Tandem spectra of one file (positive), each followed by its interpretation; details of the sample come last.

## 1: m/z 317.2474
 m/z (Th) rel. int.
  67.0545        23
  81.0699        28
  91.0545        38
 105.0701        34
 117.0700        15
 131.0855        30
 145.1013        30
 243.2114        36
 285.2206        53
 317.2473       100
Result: The ion is C21H33O2+. Eluted at 438 s.
Assigned peaks: 67.0545 C5H7+; 81.0699 C6H9+; 91.0545 C7H7+; 105.0701 C8H9+; 117.0700 C9H9+; 131.0855 C10H11+; 145.1013 C11H13+; 243.2114 C18H27+; 285.2206 C20H29O+; 317.2473 precursor

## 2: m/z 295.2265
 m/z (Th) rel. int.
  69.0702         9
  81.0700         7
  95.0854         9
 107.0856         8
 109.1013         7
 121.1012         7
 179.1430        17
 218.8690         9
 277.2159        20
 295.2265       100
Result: Ion C18H31O3+, likely [M+H]+ of C18H30O3; structure open. Eluted at 441 s.
Assigned peaks: 69.0702 C5H9+; 81.0700 C6H9+; 95.0854 C7H11+; 107.0856 C8H11+; 109.1013 C8H13+; 121.1012 C9H13+; 179.1430 C12H19O+; 277.2159 C18H29O2+; 295.2265 precursor
Candidates for C18H30O3 [M+H]+, with the chance of each: 3,4-Dimethyl-5-pentyl-2-furanheptanoic acid, CCCCCc1oc(CCCCCCC(=O)O)c(C)c1C, p=45%; 7-(2-hexyl-5-oxocyclopenten-1-yl)heptanoic acid, CCCCCCC1=C(CCCCCCC(=O)O)C(=O)CC1, p=12%; 5-Butyl-3-methyl-2-furannonanoic acid, CCCCc1cc(C)c(CCCCCCCCC(=O)O)o1, p=5%; not listed, p=38%

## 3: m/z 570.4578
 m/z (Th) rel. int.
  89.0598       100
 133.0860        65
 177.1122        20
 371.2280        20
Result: Ion C29H64NO9+, likely [M+NH4]+ of C29H60O9; structure open. Likely class: Organooxygen compounds. Eluted at 442 s.
Assigned peaks: 89.0598 C4H9O2+; 133.0860 C6H13O3+; 177.1122 C8H17O4+; 371.2280 C16H35O9+
Candidates for C29H60O9 [M+NH4]+, with the chance of each: CCCCCCCCCCCC(C)OCCOCCOCCOCCOCCOCCOCCOCCO, p=26%; CCCCCCCCCCCCCOCCOCCOCCOCCOCCOCCOCCOCCO, p=14%; CCCCCCCCCCC(CC)OCCOCCOCCOCCOCCOCCOCCOCCO (in silico), p=4%; CCCCCCC(CCCCCC)OCCOCCOCCOCCOCCOCCOCCOCCO (in silico), p=3%; not listed, p=53%

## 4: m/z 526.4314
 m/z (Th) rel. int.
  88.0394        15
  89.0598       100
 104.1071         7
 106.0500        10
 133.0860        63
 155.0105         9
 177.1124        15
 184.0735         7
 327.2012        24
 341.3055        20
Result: Ion C27H60NO8+, likely [M+NH4]+ of C27H56O8; structure open. Eluted at 442 s.
Assigned peaks: 327.2012 C14H31O8+
Candidates for C27H56O8 [M+NH4]+, with the chance of each: CCCCCCCCCCCCCOCCOCCOCCOCCOCCOCCOCCO, p=19%; CCCCCCCCCCCC(C)OCCOCCOCCOCCOCCOCCOCCO (in silico), p=10%; not listed, p=71%

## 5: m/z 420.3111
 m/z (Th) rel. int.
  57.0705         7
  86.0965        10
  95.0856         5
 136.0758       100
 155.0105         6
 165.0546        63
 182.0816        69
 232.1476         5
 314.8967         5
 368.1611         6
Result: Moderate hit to Tyr-C16:0, C(CCCCCCCCCCCCCC)C(=O)NC(Cc1ccc(O)cc1)C(=O)O; C25H41NO4 as [M+H]+. The formula is firmer than the structure. Chain, branch and double-bond positions are not determined. Compound class: Organic acids and derivatives > Carboxylic acids and derivatives. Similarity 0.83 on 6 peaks. Eluted at 443 s.
Assigned peaks: 57.0705 C4H9+; 95.0856 C7H11+; 136.0758 C8H10NO+; 165.0546 C9H9O3+; 182.0816 C9H12NO3+

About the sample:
Source: Mus musculus
Acquired on: Q Exactive
This injection: extract: methanol-water (1:1); material: jejunum; method: reverse phase C18, positive ESI, Q Exactive
Title: ABX 3D Mouse Plates 1-16
